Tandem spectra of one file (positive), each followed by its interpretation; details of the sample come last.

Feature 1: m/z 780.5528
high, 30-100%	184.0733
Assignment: C44H79NO8P+; most likely C44H78NO8P as [M+H]+. No structure assigned. Confidence 1.00. Retention 9.5 min. Collision energy 30.
Assigned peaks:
m/z 184.0733 C5H15NO4P+

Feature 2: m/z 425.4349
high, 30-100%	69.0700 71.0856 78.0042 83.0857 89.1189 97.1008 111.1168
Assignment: Best ion formula, uncertain: C28H57O2+. Confidence 0.71. Retention 9.5 min. Collision energy 30.
Assigned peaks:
m/z 69.0700 C5H9+
m/z 71.0856 C5H11+
m/z 83.0857 C6H11+
m/z 97.1008 C7H13+
m/z 111.1168 C8H15+

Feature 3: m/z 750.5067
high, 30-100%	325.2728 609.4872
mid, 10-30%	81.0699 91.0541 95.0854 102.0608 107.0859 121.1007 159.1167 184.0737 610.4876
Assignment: The ion is C42H73NO8P+. Confidence 1.00. Retention 9.5 min. Collision energy 30.
Assigned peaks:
m/z 81.0699 C6H9+
m/z 91.0541 C7H7+
m/z 95.0854 C7H11+
m/z 107.0859 C8H11+
m/z 121.1007 C9H13+
m/z 159.1167 C12H15+
m/z 184.0737 C5H15NO4P+
m/z 325.2728 C20H37O3+
m/z 609.4872 C40H65O4+

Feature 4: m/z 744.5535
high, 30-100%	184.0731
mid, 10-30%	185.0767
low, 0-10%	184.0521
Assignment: The ion is C41H79NO8P+. Confidence 0.99. Retention 9.5 min. Collision energy 30.
Assigned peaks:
m/z 184.0731 C5H15NO4P+

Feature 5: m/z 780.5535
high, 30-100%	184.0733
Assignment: C44H79NO8P+; most likely C44H78NO8P as [M+H]+. No structure assigned. Confidence 1.00. Retention 9.6 min. Collision energy 30.
Assigned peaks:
m/z 184.0733 C5H15NO4P+

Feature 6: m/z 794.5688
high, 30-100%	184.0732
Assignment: C45H81NO8P+; most likely C45H80NO8P as [M+H]+. No structure assigned. Confidence 1.00. Retention 9.6 min. Collision energy 30.
Assigned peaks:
m/z 184.0732 C5H15NO4P+

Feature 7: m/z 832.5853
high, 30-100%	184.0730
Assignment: C48H83NO8P+; most likely C48H82NO8P as [M+H]+. No structure assigned. Confidence 0.99. Retention 9.6 min. Collision energy 30.
Assigned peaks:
m/z 184.0730 C5H15NO4P+

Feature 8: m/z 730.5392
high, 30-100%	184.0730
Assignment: phosphatidylcholine; PC 32:2; C40H76NO8P; [M+H]+. Retention 9.6 min. Collision energy 30.
Assigned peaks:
m/z 184.0730 C5H15NO4P+

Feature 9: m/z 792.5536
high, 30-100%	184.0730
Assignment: The ion is C45H79NO8P+. Confidence 0.99. Retention 9.6 min. Collision energy 30.
Assigned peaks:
m/z 184.0730 C5H15NO4P+

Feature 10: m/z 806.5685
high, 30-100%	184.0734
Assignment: [M+H]+ of PC 38:6, C46H80NO8P. Confidence 0.96. Retention 9.6 min. Collision energy 30.
Assigned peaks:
m/z 184.0734 C5H15NO4P+

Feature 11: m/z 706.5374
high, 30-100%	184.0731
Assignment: C38H77NO8P+; most likely C38H76NO8P as [M+H]+. No structure assigned. Likely class: Glycerophospholipids. Confidence 0.97. Retention 9.6 min. Collision energy 30.
Assigned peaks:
m/z 184.0731 C5H15NO4P+

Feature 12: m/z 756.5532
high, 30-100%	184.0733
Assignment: C42H79NO8P+; most likely C42H78NO8P as [M+H]+. No structure assigned. Likely class: Glycerophospholipids. Confidence 0.98. Retention 9.6 min. Collision energy 30.
Assigned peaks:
m/z 184.0733 C5H15NO4P+

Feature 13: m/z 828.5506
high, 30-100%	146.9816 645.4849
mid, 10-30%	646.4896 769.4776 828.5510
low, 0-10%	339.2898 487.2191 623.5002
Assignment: The ion is C46H80NNaO8P+. Confidence 0.99. Retention 9.6 min. Collision energy 30.
Assigned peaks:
m/z 146.9816 C2H5NaO4P+
m/z 769.4776 C43H71NaO8P+ (loss of C3H9N)
m/z 828.5510 C46H80NNaO8P+ (precursor)

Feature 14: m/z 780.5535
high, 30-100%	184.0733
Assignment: C44H79NO8P+; most likely C44H78NO8P as [M+H]+. No structure assigned. Confidence 1.00. Retention 9.7 min. Collision energy 30.
Assigned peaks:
m/z 184.0733 C5H15NO4P+

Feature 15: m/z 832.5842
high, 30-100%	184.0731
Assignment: C48H83NO8P+; most likely C48H82NO8P as [M+H]+. No structure assigned. Confidence 0.99. Retention 9.7 min. Collision energy 30.
Assigned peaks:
m/z 184.0731 C5H15NO4P+

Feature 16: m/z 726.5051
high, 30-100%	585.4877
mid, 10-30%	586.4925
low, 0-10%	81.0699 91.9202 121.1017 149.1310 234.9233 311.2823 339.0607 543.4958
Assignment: [M+H]+ of PE 35:4, C40H72NO8P (rule-based lipid annotation). Retention 9.7 min. Collision energy 30.
Assigned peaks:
m/z 81.0699 C6H9+
m/z 121.1017 C9H13+
m/z 543.4958 C33H67O5+
m/z 585.4877 C38H65O4+

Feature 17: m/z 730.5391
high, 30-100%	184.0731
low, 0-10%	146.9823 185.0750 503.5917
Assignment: C40H77NO8P+; most likely C40H76NO8P as [M+H]+. No structure assigned. Likely class: Glycerophospholipids. Confidence 0.98. Retention 9.7 min. Collision energy 30.
Assigned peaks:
m/z 184.0731 C5H15NO4P+

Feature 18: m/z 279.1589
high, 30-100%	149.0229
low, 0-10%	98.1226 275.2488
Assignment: The ion is C16H23O4+. Likely class: Benzene and substituted derivatives. Confidence 0.99. Retention 9.7 min. Collision energy 30.
Ranked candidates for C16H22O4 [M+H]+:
Dibutyl phthalate, CCCCOC(=O)c1ccccc1C(=O)OCCCC (0.26)
Diisobutyl phthalate, CC(C)COC(=O)c1ccccc1C(=O)OCC(C)C (0.06)
Octyl hydrogen phthalate, CCCCCCCCOC(=O)c1ccccc1C(=O)O (0.05)
not listed (0.63)
Assigned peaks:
m/z 149.0229 C8H5O3+

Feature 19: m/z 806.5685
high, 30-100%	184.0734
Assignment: [M+H]+ of PC 38:6, C46H80NO8P. Confidence 0.96. Retention 9.7 min. Collision energy 30.
Assigned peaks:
m/z 184.0734 C5H15NO4P+

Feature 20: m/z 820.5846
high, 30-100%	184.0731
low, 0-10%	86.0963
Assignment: The ion is C47H83NO8P+. Confidence 0.99. Retention 9.7 min. Collision energy 30.
Assigned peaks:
m/z 86.0963 C5H12N+
m/z 184.0731 C5H15NO4P+

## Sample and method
Species: Caenorhabditis elegans
Instrument: Thermo Orbitrap ID-X Tribrid
Study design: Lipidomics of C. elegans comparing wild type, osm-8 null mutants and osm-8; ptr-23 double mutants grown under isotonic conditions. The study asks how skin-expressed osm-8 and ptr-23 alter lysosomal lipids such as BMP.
Method: positive mode lipidomics, C18
Medium: NGM plates with OP50, 51 mM NaCl
Time: day 1 adult
Material: whole worms (day 1 adults)
Genotype: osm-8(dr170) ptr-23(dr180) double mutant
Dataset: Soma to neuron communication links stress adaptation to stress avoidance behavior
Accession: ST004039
